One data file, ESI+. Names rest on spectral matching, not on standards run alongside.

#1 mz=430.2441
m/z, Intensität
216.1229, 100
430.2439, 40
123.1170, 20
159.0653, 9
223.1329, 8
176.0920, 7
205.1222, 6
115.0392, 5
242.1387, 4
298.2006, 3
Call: Ion formula C21H36NO8+; adduct and structure open. Likely class: Carboxylic acids and derivatives. Estimated probability 0.99. Elutes at 266 s.
Assigned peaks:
- 115.0392: C5H7O3+
- 123.1170: C9H15+
- 159.0653: C7H11O4+
- 176.0920: C7H14NO4+
- 205.1222: C13H17O2+
- 216.1229: C10H18NO4+
- 223.1329: C13H19O3+
- 430.2439: C21H36NO8+ (precursor)

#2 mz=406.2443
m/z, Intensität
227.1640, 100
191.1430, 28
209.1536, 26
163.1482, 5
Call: Ion C19H36NO8+, likely [M+NH4]+ of C19H32O8; structure open. Estimated probability 0.98. Elutes at 277 s.
Assigned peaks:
- 163.1482: C12H19+
- 191.1430: C13H19O+
- 209.1536: C13H21O2+ (loss of C6H15NO6)
- 227.1640: C13H23O3+ (loss of C6H13NO5)

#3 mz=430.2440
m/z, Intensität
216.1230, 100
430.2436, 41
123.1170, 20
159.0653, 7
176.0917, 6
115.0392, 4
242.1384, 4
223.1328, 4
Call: Ion formula C21H36NO8+; adduct and structure open. Likely class: Carboxylic acids and derivatives. Estimated probability 0.99. Elutes at 276 s.
Assigned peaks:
- 115.0392: C5H7O3+
- 123.1170: C9H15+
- 159.0653: C7H11O4+
- 176.0917: C7H14NO4+
- 216.1230: C10H18NO4+
- 430.2436: C21H36NO8+ (precursor)

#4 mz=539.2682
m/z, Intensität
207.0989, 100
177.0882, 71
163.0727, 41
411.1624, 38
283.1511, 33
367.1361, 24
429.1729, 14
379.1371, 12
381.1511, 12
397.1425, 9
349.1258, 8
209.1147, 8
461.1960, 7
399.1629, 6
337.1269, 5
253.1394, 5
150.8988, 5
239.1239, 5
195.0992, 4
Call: Ion formula C20H39N6O11+; adduct and structure open. Estimated probability 0.94. Elutes at 278 s.
Assigned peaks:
- 163.0727: C6H7N6+
- 195.0992: C7H11N6O+
- 209.1147: C8H13N6O+
- 239.1239: C8H19N2O6+
- 253.1394: C9H21N2O6+
- 349.1258: C13H21N2O9+ (loss of C7H18N4O2)
- 367.1361: C13H23N2O10+ (loss of C7H16N4O)
- 379.1371: C17H21N3O7+•
- 381.1511: C14H25N2O10+ (loss of C6H14N4O)
- 399.1629: C14H27N2O11+ (loss of C6H12N4)
- 411.1624: C15H27N2O11+ (loss of C5H12N4)

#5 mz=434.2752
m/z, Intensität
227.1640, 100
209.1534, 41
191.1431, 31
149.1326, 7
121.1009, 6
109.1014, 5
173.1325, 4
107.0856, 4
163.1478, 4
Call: Ion C21H40NO8+, likely [M+NH4]+ of C21H36O8; structure open. Estimated probability 0.97. Elutes at 243 s.
Assigned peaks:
- 109.1014: C8H13+
- 121.1009: C9H13+
- 149.1326: C11H17+
- 191.1431: C13H19O+
- 209.1534: C13H21O2+
- 227.1640: C13H23O3+

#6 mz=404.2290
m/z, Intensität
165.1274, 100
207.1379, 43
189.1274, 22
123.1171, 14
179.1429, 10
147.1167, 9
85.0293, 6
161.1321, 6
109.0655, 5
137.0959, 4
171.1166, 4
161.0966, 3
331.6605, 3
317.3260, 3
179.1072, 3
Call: Ion C19H34NO8+, likely [M+NH4]+ of C19H30O8; structure open. Estimated probability 0.96. Elutes at 286 s.
Assigned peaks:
- 85.0293: C4H5O2+
- 109.0655: C7H9O+
- 123.1171: C9H15+
- 137.0959: C9H13O+
- 147.1167: C11H15+
- 161.1321: C12H17+
- 165.1274: C11H17O+
- 171.1166: C13H15+
- 179.1429: C12H19O+
- 189.1274: C13H17O+
- 207.1379: C13H19O2+ (loss of C6H15NO6)
Candidates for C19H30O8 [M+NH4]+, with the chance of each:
- 0.07 CC(=O)CCC1=C(C)C(=O)C(OC2OC(CO)C(O)C(O)C2O)CC1(C)C
- 0.03 CC(=O)C=CC12OC1(C)CC(OC1OC(CO)C(O)C(O)C1O)CC2(C)C
- 0.90 other

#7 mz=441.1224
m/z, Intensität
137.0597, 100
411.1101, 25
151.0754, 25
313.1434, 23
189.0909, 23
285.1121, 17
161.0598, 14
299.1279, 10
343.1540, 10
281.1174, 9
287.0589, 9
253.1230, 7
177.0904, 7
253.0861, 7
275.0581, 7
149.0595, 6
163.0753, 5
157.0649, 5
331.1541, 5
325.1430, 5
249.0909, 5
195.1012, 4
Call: Best formula C20H24O9S as [M+H]+; not identified further. Elutes at 312 s.
Assigned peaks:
- 137.0597: C8H9O2+
- 149.0595: C9H9O2+
- 151.0754: C9H11O2+
- 157.0649: C11H9O+
- 161.0598: C10H9O2+
- 163.0753: C10H11O2+
- 177.0904: C11H13O2+
- 189.0909: C12H13O2+
- 195.1012: C11H15O3+
- 249.0909: C17H13O2+ (loss of C3H12O7S)
- 253.0861: C16H13O3+ (loss of C4H12O6S)
- 253.1230: C17H17O2+ (loss of C3H8O7S)
- 275.0581: C11H15O6S+ (loss of C9H10O3)
- 281.1174: C18H17O3+ (loss of C2H8O6S)
- 285.1121: C17H17O4+ (loss of C3H8O5S)
- 287.0589: C12H15O6S+ (loss of C8H10O3)
- 299.1279: C18H19O4+ (loss of C2H6O5S)
- 313.1434: C19H21O4+ (loss of CH4O5S)
- 331.1541: C19H23O5+ (loss of CH2O4S)
- 343.1540: C20H23O5+ (loss of H2O4S)
- 411.1101: C19H23O8S+ (loss of CH2O)

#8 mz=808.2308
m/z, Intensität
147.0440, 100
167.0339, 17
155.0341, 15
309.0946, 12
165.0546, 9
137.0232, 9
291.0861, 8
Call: Ion C36H42NO20+, likely [M+NH4]+ of C36H38O20; structure open. Estimated probability 0.94. Elutes at 280 s.
Assigned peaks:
- 137.0232: C7H5O3+
- 147.0440: C9H7O2+
- 155.0341: C7H7O4+
- 165.0546: C9H9O3+
- 167.0339: C8H7O4+
- 291.0861: C15H15O6+

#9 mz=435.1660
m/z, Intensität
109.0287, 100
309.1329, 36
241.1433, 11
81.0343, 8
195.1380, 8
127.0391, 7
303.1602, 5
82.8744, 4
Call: Best ion formula, uncertain: C22H27O9+. Estimated probability 0.51. Elutes at 285 s.
Assigned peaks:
- 81.0343: C5H5O+
- 109.0287: C6H5O2+
- 127.0391: C6H7O3+
- 195.1380: C12H19O2+
- 241.1433: C13H21O4+ (loss of C9H6O5)
- 303.1602: C18H23O4+ (loss of C4H4O5)
- 309.1329: C16H21O6+ (loss of C6H6O3)

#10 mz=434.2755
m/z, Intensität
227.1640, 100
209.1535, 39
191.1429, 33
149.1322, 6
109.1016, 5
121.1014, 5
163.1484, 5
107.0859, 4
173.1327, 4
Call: Ion C21H40NO8+, likely [M+NH4]+ of C21H36O8; structure open. Estimated probability 0.96. Elutes at 241 s.
Assigned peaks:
- 107.0859: C8H11+
- 109.1016: C8H13+
- 121.1014: C9H13+
- 149.1322: C11H17+
- 163.1484: C12H19+
- 173.1327: C13H17+
- 191.1429: C13H19O+
- 209.1535: C13H21O2+
- 227.1640: C13H23O3+

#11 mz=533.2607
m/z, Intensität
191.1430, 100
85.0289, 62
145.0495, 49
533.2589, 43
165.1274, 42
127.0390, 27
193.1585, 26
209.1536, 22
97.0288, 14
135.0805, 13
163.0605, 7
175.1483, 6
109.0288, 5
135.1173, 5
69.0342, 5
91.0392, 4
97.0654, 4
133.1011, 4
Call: Ion formula C25H41O12+; adduct and structure open. Estimated probability 0.98. Elutes at 334 s.
Assigned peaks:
- 69.0342: C4H5O+
- 85.0289: C4H5O2+
- 91.0392: C3H7O3+
- 97.0288: C5H5O2+
- 109.0288: C6H5O2+
- 127.0390: C6H7O3+
- 135.0805: C9H11O+
- 135.1173: C10H15+
- 145.0495: C6H9O4+
- 163.0605: C6H11O5+
- 165.1274: C11H17O+
- 175.1483: C13H19+
- 191.1430: C13H19O+
- 193.1585: C13H21O+
- 209.1536: C13H21O2+
- 533.2589: C25H41O12+ (precursor)

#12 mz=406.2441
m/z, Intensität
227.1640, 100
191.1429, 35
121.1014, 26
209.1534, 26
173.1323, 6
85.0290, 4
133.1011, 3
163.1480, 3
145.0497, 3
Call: Ion C19H36NO8+, likely [M+NH4]+ of C19H32O8; structure open. Estimated probability 0.99. Elutes at 265 s.
Assigned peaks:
- 121.1014: C9H13+
- 173.1323: C13H17+
- 191.1429: C13H19O+
- 209.1534: C13H21O2+ (loss of C6H15NO6)
- 227.1640: C13H23O3+ (loss of C6H13NO5)

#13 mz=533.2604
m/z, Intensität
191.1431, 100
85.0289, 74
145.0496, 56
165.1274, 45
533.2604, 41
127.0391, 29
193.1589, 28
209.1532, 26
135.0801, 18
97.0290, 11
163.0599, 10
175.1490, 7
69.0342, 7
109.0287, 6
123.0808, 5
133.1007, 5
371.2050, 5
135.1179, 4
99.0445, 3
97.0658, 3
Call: Ion formula C25H41O12+; adduct and structure open. Estimated probability 0.98. Elutes at 333 s.
Assigned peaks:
- 69.0342: C4H5O+
- 85.0289: C4H5O2+
- 97.0290: C5H5O2+
- 109.0287: C6H5O2+
- 123.0808: C8H11O+
- 127.0391: C6H7O3+
- 133.1007: C10H13+
- 135.0801: C9H11O+
- 145.0496: C6H9O4+
- 163.0599: C6H11O5+
- 165.1274: C11H17O+
- 175.1490: C13H19+
- 191.1431: C13H19O+
- 193.1589: C13H21O+
- 209.1532: C13H21O2+
- 533.2604: C25H41O12+ (precursor)

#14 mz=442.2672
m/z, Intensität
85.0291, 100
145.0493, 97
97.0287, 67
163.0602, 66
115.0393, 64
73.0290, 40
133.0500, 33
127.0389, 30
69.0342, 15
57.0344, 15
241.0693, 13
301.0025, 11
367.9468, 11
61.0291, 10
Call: 2-octoxy-6-[[(2S,3R,4S,5R)-3,4,5-trihydroxyoxan-2-yl]oxymethyl]oxane-3,4,5-triol, C19H36O10, [M+NH4]+, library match (level 2). SMILES CCCCCCCCOC1OC(COC2OCC(O)C(O)C2O)C(O)C(O)C1O Isomers are not excluded. Belongs to Fatty Acyls. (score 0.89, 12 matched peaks). Elutes at 320 s.
Assigned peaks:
- 57.0344: C3H5O+
- 61.0291: C2H5O2+
- 69.0342: C4H5O+
- 73.0290: C3H5O2+
- 85.0291: C4H5O2+
- 97.0287: C5H5O2+
- 115.0393: C5H7O3+
- 127.0389: C6H7O3+
- 133.0500: C5H9O4+
- 145.0493: C6H9O4+
- 163.0602: C6H11O5+

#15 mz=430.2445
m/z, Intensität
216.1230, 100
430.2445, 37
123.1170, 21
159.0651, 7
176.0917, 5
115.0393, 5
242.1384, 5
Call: Ion formula C21H36NO8+; adduct and structure open. Likely class: Carboxylic acids and derivatives. Estimated probability 0.99. Elutes at 263 s.
Assigned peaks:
- 115.0393: C5H7O3+
- 123.1170: C9H15+
- 159.0651: C7H11O4+
- 176.0917: C7H14NO4+
- 216.1230: C10H18NO4+
- 242.1384: C12H20NO4+ (loss of C9H16O4)
- 430.2445: C21H36NO8+ (precursor)

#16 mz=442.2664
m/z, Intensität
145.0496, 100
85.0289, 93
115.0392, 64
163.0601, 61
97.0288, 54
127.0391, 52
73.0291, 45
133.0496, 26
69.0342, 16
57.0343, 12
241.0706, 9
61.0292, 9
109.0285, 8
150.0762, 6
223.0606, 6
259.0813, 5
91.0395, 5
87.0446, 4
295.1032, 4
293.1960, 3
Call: [M+NH4]+ of 2-octoxy-6-[[(2S,3R,4S,5R)-3,4,5-trihydroxyoxan-2-yl]oxymethyl]oxane-3,4,5-triol (C19H36O10); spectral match. CCCCCCCCOC1OC(COC2OCC(O)C(O)C2O)C(O)C(O)C1O Stereochemistry is not determined. Elutes at 319 s.
Assigned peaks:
- 57.0343: C3H5O+
- 61.0292: C2H5O2+
- 69.0342: C4H5O+
- 73.0291: C3H5O2+
- 85.0289: C4H5O2+
- 87.0446: C4H7O2+
- 91.0395: C3H7O3+
- 97.0288: C5H5O2+
- 109.0285: C6H5O2+
- 115.0392: C5H7O3+
- 127.0391: C6H7O3+
- 133.0496: C5H9O4+
- 145.0496: C6H9O4+
- 150.0762: C5H12NO4+
- 163.0601: C6H11O5+
- 223.0606: C11H11O5+
- 241.0706: C11H13O6+

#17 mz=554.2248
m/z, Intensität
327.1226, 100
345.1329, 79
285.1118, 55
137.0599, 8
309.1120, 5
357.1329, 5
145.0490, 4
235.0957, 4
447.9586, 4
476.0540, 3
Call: Ion C26H36NO12+, likely [M+NH4]+ of C26H32O12; structure open. Likely class: 2-arylbenzofuran flavonoids. Estimated probability 0.99. Elutes at 283 s.
Assigned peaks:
- 137.0599: C8H9O2+
- 145.0490: C6H9O4+
- 285.1118: C17H17O4+
- 327.1226: C19H19O5+
- 345.1329: C19H21O6+
- 357.1329: C20H21O6+ (loss of C6H15NO6)

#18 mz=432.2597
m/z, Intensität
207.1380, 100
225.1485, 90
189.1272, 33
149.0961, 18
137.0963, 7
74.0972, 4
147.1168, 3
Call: Ion formula C21H38NO8+; adduct and structure open. Estimated probability 0.96. Elutes at 257 s.
Assigned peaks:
- 137.0963: C9H13O+
- 149.0961: C10H13O+
- 189.1272: C13H17O+
- 207.1380: C13H19O2+
- 225.1485: C13H21O3+

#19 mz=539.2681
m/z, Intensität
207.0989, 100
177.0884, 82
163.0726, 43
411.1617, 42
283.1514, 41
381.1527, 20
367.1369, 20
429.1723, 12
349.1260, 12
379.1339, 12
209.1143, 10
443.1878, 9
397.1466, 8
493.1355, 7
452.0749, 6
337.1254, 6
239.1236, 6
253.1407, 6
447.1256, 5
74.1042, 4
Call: Ion formula C20H39N6O11+; adduct and structure open. Estimated probability 0.94. Elutes at 276 s.
Assigned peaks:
- 163.0726: C6H7N6+
- 177.0884: C7H9N6+
- 239.1236: C8H19N2O6+
- 337.1254: C12H21N2O9+
- 349.1260: C13H21N2O9+ (loss of C7H18N4O2)
- 367.1369: C13H23N2O10+ (loss of C7H16N4O)
- 381.1527: C17H23N3O7+•
- 397.1466: C14H25N2O11+ (loss of C6H14N4)
- 411.1617: C15H27N2O11+ (loss of C5H12N4)
- 443.1878: C17H27N6O8+ (loss of C3H12O3)

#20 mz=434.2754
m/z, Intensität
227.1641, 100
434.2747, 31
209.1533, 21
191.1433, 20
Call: Ion C21H40NO8+, likely [M+NH4]+ of C21H36O8; structure open. Estimated probability 0.95. Elutes at 277 s.
Assigned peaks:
- 191.1433: C13H19O+
- 209.1533: C13H21O2+
- 227.1641: C13H23O3+
- 434.2747: C21H40NO8+ (precursor)

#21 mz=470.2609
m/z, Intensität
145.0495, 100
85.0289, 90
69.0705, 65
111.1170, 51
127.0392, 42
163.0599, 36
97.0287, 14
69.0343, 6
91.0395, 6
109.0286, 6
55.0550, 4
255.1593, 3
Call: Ion C20H40NO11+, likely [M+NH4]+ of C20H36O11; structure open. Likely class: Fatty Acyls. Estimated probability 0.99. Elutes at 292 s.
Assigned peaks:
- 55.0550: C4H7+
- 69.0343: C4H5O+
- 69.0705: C5H9+
- 85.0289: C4H5O2+
- 91.0395: C3H7O3+
- 97.0287: C5H5O2+
- 109.0286: C6H5O2+
- 111.1170: C8H15+
- 127.0392: C6H7O3+
- 145.0495: C6H9O4+
- 163.0599: C6H11O5+

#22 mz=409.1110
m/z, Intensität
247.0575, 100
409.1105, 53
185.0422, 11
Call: Ion C17H22NaO10+, likely [M+Na]+ of C17H22O10; structure open. Estimated probability 0.97. Elutes at 239 s.
Assigned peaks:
- 185.0422: C6H10NaO5+
- 247.0575: C11H12NaO5+ (loss of C6H10O5)
- 409.1105: C17H22NaO10+ (precursor)

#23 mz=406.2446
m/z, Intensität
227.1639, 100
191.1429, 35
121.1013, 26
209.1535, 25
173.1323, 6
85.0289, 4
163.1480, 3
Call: Ion C19H36NO8+, likely [M+NH4]+ of C19H32O8; structure open. Estimated probability 0.99. Elutes at 264 s.
Assigned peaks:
- 121.1013: C9H13+
- 173.1323: C13H17+
- 191.1429: C13H19O+
- 209.1535: C13H21O2+ (loss of C6H15NO6)
- 227.1639: C13H23O3+ (loss of C6H13NO5)

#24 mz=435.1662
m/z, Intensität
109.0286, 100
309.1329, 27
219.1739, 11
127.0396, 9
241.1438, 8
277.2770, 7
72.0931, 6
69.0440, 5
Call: Best ion formula, uncertain: C22H27O9+. Estimated probability 0.51. Elutes at 286 s.
Assigned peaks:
- 109.0286: C6H5O2+
- 127.0396: C6H7O3+
- 219.1739: C15H23O+
- 241.1438: C13H21O4+ (loss of C9H6O5)
- 309.1329: C16H21O6+ (loss of C6H6O3)

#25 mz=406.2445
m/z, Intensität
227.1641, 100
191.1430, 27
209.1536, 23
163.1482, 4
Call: Ion C19H36NO8+, likely [M+NH4]+ of C19H32O8; structure open. Estimated probability 0.98. Elutes at 278 s.
Assigned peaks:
- 163.1482: C12H19+
- 191.1430: C13H19O+
- 209.1536: C13H21O2+ (loss of C6H15NO6)
- 227.1641: C13H23O3+ (loss of C6H13NO5)

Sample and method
Organism or sample type: Miconia hispidula
Mass spectrometer: Orbitrap Fusion
Setting: botanical garden, adult live plants
Material: leaf
Title: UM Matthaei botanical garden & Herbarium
